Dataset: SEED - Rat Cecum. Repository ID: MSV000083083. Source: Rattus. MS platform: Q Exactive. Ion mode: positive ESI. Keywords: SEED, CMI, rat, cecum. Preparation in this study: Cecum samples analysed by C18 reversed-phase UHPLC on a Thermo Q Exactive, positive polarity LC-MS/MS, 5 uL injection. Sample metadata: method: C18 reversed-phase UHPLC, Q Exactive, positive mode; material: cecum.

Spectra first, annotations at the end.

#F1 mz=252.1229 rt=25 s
strong (>30%): 101.059 [C5H9O2+ (loss of C8H9NO2)] 121.064 [C8H9O+ (loss of C5H9NO3)] 152.071 [C8H10NO2+ (loss of C5H8O2)] 252.122 [C13H18NO4+ precursor]
medium (5-30%): 55.055 [C4H7+ (loss of C9H11NO4)] 70.065 [C4H8N+ (loss of C9H10O4)] 72.081 [C4H10N+ (loss of C9H8O4)] 83.049 [C5H7O+ (loss of C8H11NO3)] 84.081 [C5H10N+ (loss of C8H8O4)] 132.066 [C5H10NO3+ (loss of C8H8O)] 136.062 136.076 [C8H10NO+ (loss of C5H8O3)] 137.046 161.071 164.107 [C10H14NO+ (loss of C3H4O3)] 172.039 [C10H6NO2+ (loss of C3H12O2)] 178.084 204.806 206.117 [C12H16NO2+ (loss of CH2O2)] 207.077 210.077
weak (<5%): 118.065 [C8H8N+ (loss of C5H10O4)]
#F2 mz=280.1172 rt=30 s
strong (>30%): 84.081 [C5H10N+ (loss of C9H8O5)] 176.070 [C10H10NO2+ (loss of C4H8O3)] 234.112 [C13H16NO3+ (loss of CH2O2)] 262.107 [C14H16NO4+ (loss of H2O)]
medium (5-30%): 87.031 91.054 [C7H7+ (loss of C7H11NO5)] 120.081 [C8H10N+ (loss of C6H8O5)] 130.065 [C9H8N+ (loss of C5H10O5)] 131.058 132.080 [C9H10N+ (loss of C5H8O5)] 143.118 144.081 [C10H10N+ (loss of C4H8O5)] 156.081 [C11H10N+ (loss of C3H8O5)] 198.092 [C13H12NO+ (loss of CH6O4)] 216.101 [C13H14NO2+ (loss of CH2O2 + H2O)] 221.019 235.108 280.119 [C14H18NO5+ precursor]
weak (<5%): 104.107
#F3 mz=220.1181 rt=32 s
strong (>30%): 90.055 [C3H8NO2+ (loss of C6H10O3)]
medium (5-30%): 72.045 [C3H6NO+ (loss of C6H12O4)] 85.065 [C5H9O+ (loss of C4H9NO4)] 95.049 [C6H7O+ (loss of C3H11NO4)] 98.024 [C4H4NO2+ (loss of C5H14O3)] 103.075 [C5H11O2+ (*C(O)C(C)(C)CO)] 116.034 [C4H6NO3+ (*C(=O)NCCC(=O)O)] 124.076 [C7H10NO+ (loss of C2H8O4)] 142.086 [C7H12NO2+ (loss of C2H6O3)] 184.097 [C9H14NO3+ (loss of 2 H2O)] 202.107 [C9H16NO4+ (loss of H2O)] 220.118 [C9H18NO5+ precursor]
weak (<5%): 59.050 [C3H7O+ (loss of C6H11NO4)] 60.045 69.070 [C5H9+ (loss of C4H9NO5)] 86.096 [C5H12N+ (loss of C4H6O5)] 174.112 [C8H16NO3+ (loss of CH2O2)]
#F4 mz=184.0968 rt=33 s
strong (>30%): 124.076 [C7H10NO+ (loss of C2H4O2)] 184.096 [C9H14NO3+ precursor]
medium (5-30%): 70.065 [C4H8N+ (loss of C5H6O3)] 86.096 [C5H12N+ (loss of C4H2O3)] 95.049 [C6H7O+ (loss of C3H7NO2)] 96.080 [C6H10N+ (loss of C3H4O3)] 112.076 [C6H10NO+ (loss of C3H4O2)] 113.059 [C6H9O2+ (loss of C3H5NO)] 138.092 [C8H12NO+ (loss of CH2O2)] 142.086 [C7H12NO2+ (loss of C2H2O)] 166.050 166.086 [C9H12NO2+ (loss of H2O)]
weak (<5%): 72.081 [C4H10N+ (loss of C5H4O3)] 114.063 166.098
#F5 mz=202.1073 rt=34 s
strong (>30%): 116.035 [C4H6NO3+ (loss of C5H10O)] 142.087 [C7H12NO2+ (loss of C2H4O2)] 184.097 [C9H14NO3+ (loss of H2O)] 202.107 [C9H16NO4+ precursor]
medium (5-30%): 72.045 [C3H6NO+ (loss of C6H10O3)] 73.029 [C3H5O2+ (loss of C6H11NO2)] 86.096 [C5H12N+ (loss of C4H4O4)] 95.049 [C6H7O+ (loss of C3H9NO3)] 98.024 [C4H4NO2+ (loss of C5H12O2)] 124.076 [C7H10NO+ (loss of C2H6O3)] 146.082 [C6H12NO3+ (loss of C3H4O)] 156.138 160.097 [C7H14NO3+ (loss of C2H2O)]
weak (<5%): 69.070 [C5H9+ (loss of C4H7NO4)] 100.039 [C4H6NO2+ (loss of C5H10O2)]
#F6 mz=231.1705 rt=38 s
strong (>30%): 86.096 [C5H12N+ (loss of C6H11NO3)]
medium (5-30%): 84.081 [C5H10N+ (loss of C6H13NO3)] 84.960 94.957 129.102 [C6H13N2O+ (loss of C5H10O2)] 130.086 [C6H12NO2+ (loss of C5H11NO)] 192.911 198.054 212.946 224.857 231.171 [C11H23N2O3+ precursor]
weak (<5%): 51.913
#F7 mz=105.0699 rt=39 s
strong (>30%): 105.070 [C8H9+ precursor]
medium (5-30%): 79.054 [C6H7+ (loss of C2H2)] 103.054
weak (<5%): 53.039 [C4H5+ (loss of C4H4)] 95.049
#F8 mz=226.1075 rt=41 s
strong (>30%): 126.055 [C6H8NO2+ (loss of C5H8O2)] 226.107 [C11H16NO4+ precursor]
medium (5-30%): 55.055 [C4H7+ (loss of C7H9NO4)] 101.060 [C5H9O2+ (loss of C6H7NO2)] 208.097 [C11H14NO3+ (loss of H2O)]
weak (<5%): 59.050 [C3H7O+ (loss of C8H9NO3)] 82.065 [C5H8N+ (loss of C6H8O4)] 83.049 [C5H7O+ (loss of C6H9NO3)] 100.076 [C5H10NO+ (loss of C6H6O3)] 127.039 [C6H7O3+ (loss of C5H9NO)] 127.059 166.086 [C9H12NO2+ (loss of C2H4O2)]
#F9 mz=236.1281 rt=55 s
strong (>30%): 105.070 [C8H9+ (loss of C5H9NO3)] 236.128 [C13H18NO3+ precursor]
medium (5-30%): 134.097 [C9H12N+ (loss of C4H6O3)]
weak (<5%): 218.118 [C13H16NO2+ (loss of H2O)]
#F10 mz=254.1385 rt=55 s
strong (>30%): 105.070 [C8H9+ (loss of C5H11NO4)] 236.128 [C13H18NO3+ (loss of H2O)]
medium (5-30%): 101.060 [C5H9O2+ (loss of C8H11NO2)] 134.097 [C9H12N+ (loss of C4H8O4)] 140.035 [C6H6NO3+ (loss of C7H14O)] 154.050 [C7H8NO3+ (loss of C6H12O)]
weak (<5%): 69.084 78.001 116.888 169.984 218.117 [C13H16NO2+ (loss of 2 H2O)]
#F11 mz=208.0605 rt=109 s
strong (>30%): 162.055 [C9H8NO2+ (loss of CH2O2)]
medium (5-30%): 149.059 [C9H9O2+ (loss of CHNO2)] 163.059 208.060 [C10H10NO4+ precursor]
weak (<5%): 184.969 203.939
#F12 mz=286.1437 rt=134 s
strong (>30%): 186.092 [C12H12NO+ (loss of C5H8O2)] 286.143 [C17H20NO3+ precursor]
medium (5-30%): 55.055 [C4H7+] 58.975 101.060 [C5H9O2+ (loss of C12H11NO)] 161.940 163.037
#F13 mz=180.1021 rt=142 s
strong (>30%): 80.050 [C5H6N+ (loss of C5H8O2)] 101.060 [C5H9O2+ (loss of C5H5N)] 180.102 [C10H14NO2+ precursor]
medium (5-30%): 55.055 [C4H7+ (loss of C6H7NO2)] 83.049 [C5H7O+ (loss of C5H7NO)] 94.065 [C6H8N+ (loss of C4H6O2)] 120.081 [C8H10N+ (loss of C2H4O2)] 150.092 [C9H12NO+ (loss of CH2O)]
weak (<5%): 59.050 156.970 174.985
#F14 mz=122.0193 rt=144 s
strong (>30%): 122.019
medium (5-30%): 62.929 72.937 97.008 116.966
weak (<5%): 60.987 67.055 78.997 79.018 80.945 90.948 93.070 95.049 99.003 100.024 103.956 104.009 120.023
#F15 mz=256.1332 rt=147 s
strong (>30%): 156.081 [C11H10N+ (loss of C5H8O2)] 256.133 [C16H18NO2+ precursor]
medium (5-30%): 55.055 [C4H7+] 83.049 [C5H7O+ (loss of C11H11NO)] 84.081 [C5H10N+ (loss of C11H8O2)] 84.960 101.060 [C5H9O2+ (loss of C11H9N)] 140.052 140.068 212.161 232.928
#F16 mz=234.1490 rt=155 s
strong (>30%): 234.149 [C14H20NO2+ precursor]
medium (5-30%): 148.076 [C9H10NO+ (loss of C5H10O)] 176.107 [C11H14NO+ (loss of C3H6O)] 188.107 [C12H14NO+ (loss of C2H6O)] 192.138 [C12H18NO+ (loss of C2H2O)] 216.139 [C14H18NO+ (loss of H2O)]
#F17 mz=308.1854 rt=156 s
strong (>30%): 308.186 [C17H26NO4+ precursor]
medium (5-30%): 96.045 [C5H6NO+] 101.060 [C5H9O2+] 172.102 182.118 [C10H16NO2+ (loss of C7H10O2)] 190.123 [C12H16NO+ (loss of C5H10O3)] 208.133 [C12H18NO2+ (loss of C5H8O2)]
weak (<5%): 71.049 [C4H7O+]
#F18 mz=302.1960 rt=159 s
strong (>30%): 112.076 [C6H10NO+ (loss of C9H18O4)] 140.071 [C7H10NO2+ (loss of C8H18O3)] 302.195 [C15H28NO5+ precursor]
medium (5-30%): 100.076 [C5H10NO+] 101.060 [C5H9O2+] 184.134 [C10H18NO2+ (loss of C5H10O3)] 238.181 266.175 [C15H24NO3+ (loss of 2 H2O)]
weak (<5%): 55.055 [C4H7+] 59.954 68.032 70.066 83.049 [C5H7O+] 84.081 [C5H10N+] 149.096 [C10H13O+ (loss of C5H15NO4)] 166.123 [C10H16NO+ (loss of C5H12O4)] 182.993 189.855 202.145 [C10H20NO3+ (loss of C5H8O2)] 264.990 267.179
#F19 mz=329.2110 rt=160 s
strong (>30%): 85.065 [C5H9O+] 329.212 [C21H29O3+ precursor]
medium (5-30%): 171.117 [C13H15+ (loss of C8H14O3)] 223.148 [C17H19+ (loss of C4H10O3)] 225.163 [C17H21+ (loss of C4H8O3)] 227.179 [C17H23+ (loss of C4H6O3)] 243.176 244.179 249.162 251.179 [C19H23+ (loss of C2H6O3)] 269.189 [C19H25O+ (loss of C2H4O2)] 285.184 287.200 [C19H27O2+ (loss of C2H2O)] 311.201 [C21H27O2+ (loss of H2O)]
weak (<5%): 93.045 239.865 283.052
#F20 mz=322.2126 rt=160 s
strong (>30%): 84.081 [C5H10N+] 176.071 [C10H10NO2+ (loss of C7H18N2O)]
medium (5-30%): 102.091 [C5H12NO+] 132.081 [C9H10N+ (loss of C8H18N2O3)] 185.165 [C10H21N2O+ (loss of C7H7NO2)] 277.154 [C15H21N2O3+ (loss of C2H7N)] 322.212 [C17H28N3O3+ precursor]
#F21 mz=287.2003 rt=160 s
strong (>30%): 227.180 [C17H23+ (loss of C2H4O2)] 287.200 [C19H27O2+ precursor]
medium (5-30%): 133.101 [C10H13+ (loss of C9H14O2)] 145.102 [C11H13+ (loss of C8H14O2)] 159.117 [C12H15+ (loss of C7H12O2)] 199.149
weak (<5%): 63.026
#F22 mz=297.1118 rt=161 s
strong (>30%): 123.044 [C7H7O2+ (loss of C11H10O2)] 149.060 [C9H9O2+ (loss of C9H8O2)] 187.075 [C12H11O2+ (loss of C6H6O2)] 279.102 [C18H15O3+ (loss of H2O)] 297.112 [C18H17O4+ precursor]
medium (5-30%): 145.065 [C10H9O+ (loss of C8H8O3)] 161.059 [C10H9O2+ (loss of C8H8O2)] 251.106 [C17H15O2+ (loss of CH2O2)] 280.105
weak (<5%): 103.926 209.096 [C15H13O+ (loss of C3H4O3)] 237.091 [C16H13O2+ (loss of C2H4O2)] 255.103 261.091 [C18H13O2+ (loss of 2 H2O)]
#F23 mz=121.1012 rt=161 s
strong (>30%): 67.055 [C5H7+ (loss of C4H6)] 79.054 [C6H7+ (loss of C3H6)] 93.070 [C7H9+ (loss of C2H4)] 121.101 [C9H13+ precursor]
medium (5-30%): 91.054 [C7H7+ (loss of C2H6)] 97.007
weak (<5%): 55.055 [C4H7+ (loss of C5H6)] 62.929 94.073 105.070 [C8H9+ (loss of CH4)]
#F24 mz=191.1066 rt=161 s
strong (>30%): 131.085 [C10H11+ (loss of C2H4O2)] 145.101 [C11H13+ (loss of CH2O2)] 149.096 [C10H13O+ (loss of C2H2O)] 163.112 [C11H15O+ (loss of CO)] 191.106 [C12H15O2+ precursor]
medium (5-30%): 67.055 [C5H7+ (loss of C7H8O2)] 79.054 [C6H7+ (loss of C6H8O2)] 91.054 [C7H7+ (loss of C5H8O2)] 93.070 [C7H9+ (loss of C5H6O2)] 107.085 [C8H11+ (loss of C4H4O2)] 117.070 [C9H9+ (loss of C3H6O2)] 119.086 [C9H11+ (loss of C3H4O2)] 121.102 [C9H13+ (loss of C3H2O2)] 135.116 [C10H15+ (loss of C2O2)] 147.080 [C10H11O+ (loss of C2H4O)] 173.096 [C12H13O+ (loss of H2O)]
weak (<5%): 105.070 107.049 146.105 163.076 164.115 167.976
#F25 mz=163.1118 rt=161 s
strong (>30%): 135.117 [C10H15+ (loss of CO)] 163.112 [C11H15O+ precursor]
medium (5-30%): 67.055 [C5H7+ (loss of C6H8O)] 79.054 [C6H7+ (loss of C5H8O)] 81.070 [C6H9+ (loss of C5H6O)] 93.070 [C7H9+ (loss of C4H6O)] 107.085 [C8H11+ (loss of C3H4O)] 119.085 [C9H11+ (loss of C2H4O)] 145.101 [C11H13+ (loss of H2O)]
weak (<5%): 91.054 [C7H7+ (loss of C4H8O)] 97.065 105.070 [C8H9+ (loss of C3H6O)] 113.964 116.966 117.070 [C9H9+ (loss of C2H6O)] 121.065 [C8H9O+ (loss of C3H6)] 121.101 [C9H13+ (loss of C2H2O)] 131.974 136.120 139.982

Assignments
F1 (252.1229): Composition C13H18NO4+; not identified further.
F2 (280.1172): Composition C14H18NO5+; not identified further. Estimated probability 0.93.
F3 (220.1181): [M+H]+, C9H17NO5, CC(C)(CO)C(O)C(=O)NCCC(=O)O, pantothenic acid [level 2]
F4 (184.0968): Composition C9H14NO3+; not identified further. Estimated probability 1.00.
F5 (202.1073): Composition C9H16NO4+; not identified further. Likely class: Organooxygen compounds.
F6 (231.1705): Likely formula C11H22N2O3 ([M+H]+, ion C11H23N2O3+). Likely class: Carboxylic acids and derivatives. Estimated probability 0.96.
F7 (105.0699): Composition C8H9+; not identified further. Estimated probability 1.00.
F8 (226.1075): Likely formula C11H15NO4 ([M+H]+, ion C11H16NO4+). Estimated probability 0.95.
Chance of each structure for C11H15NO4 [M+H]+: 5-(3-hydroxy-2-methyl-4-oxo-1-pyridinyl)pentanoic acid, Cc1c(O)c(=O)ccn1CCCCC(=O)O 17% | Cc1cc(O)cc(=O)n1CCCCC(=O)O (in silico) 6% | none of these 77%
F9 (236.1281): Composition C13H18NO3+; not identified further.
F10 (254.1385): Likely formula C13H19NO4 ([M+H]+, ion C13H20NO4+). Likely class: Benzene and substituted derivatives.
F11 (208.0605): Likely formula C10H9NO4 ([M+H]+, ion C10H10NO4+). Estimated probability 0.90.
F12 (286.1437): Composition C17H20NO3+; not identified further. Estimated probability 1.00.
F13 (180.1021): Composition C10H14NO2+; not identified further.
Chance of each structure for C10H14NO2 [M]+: carboxybutylpyridinium, O=C(O)CCCC[n+]1ccccc1 29% | none of these 71%
F14 (122.0193): No confident match or formula.
F15 (256.1332): Likely formula C16H18NO2 ([M]+, ion C16H18NO2+). Likely class: Pyridines and derivatives.
Chance of each structure for C16H18NO2 [M]+: O=C(O)CCCC[n+]1ccc(-c2ccccc2)cc1 (in silico) 18% | O=C(O)CCCC[n+]1cccc(-c2ccccc2)c1 (in silico) 3% | none of these 79%
F16 (234.1490): Composition C14H20NO2+; not identified further. Estimated probability 0.99.
F17 (308.1854): Composition C17H26NO4+; not identified further.
F18 (302.1960): Likely formula C15H27NO5 ([M+H]+, ion C15H28NO5+). Likely class: Fatty Acyls.
F19 (329.2110): Composition C21H29O3+; not identified further. Estimated probability 1.00.
F20 (322.2126): Best formula C17H27N3O3 as [M+H]+; not identified further.
F21 (287.2003): Composition C19H27O2+; not identified further.
Chance of each structure for C19H26O2 [M+H]+: CC(=O)OC1CCC2C3CCC4=CCCCC4=C3CCC12 6% | COC(=O)C1(C)CCCC2(C)c3ccc(C)cc3CCC12 4% | none of these 90%
F22 (297.1118): Composition C18H17O4+; not identified further.
F23 (121.1012): Composition C9H13+; not identified further.
F24 (191.1066): Composition C12H15O2+; not identified further. Estimated probability 1.00.
F25 (163.1118): Composition C11H15O+; not identified further.
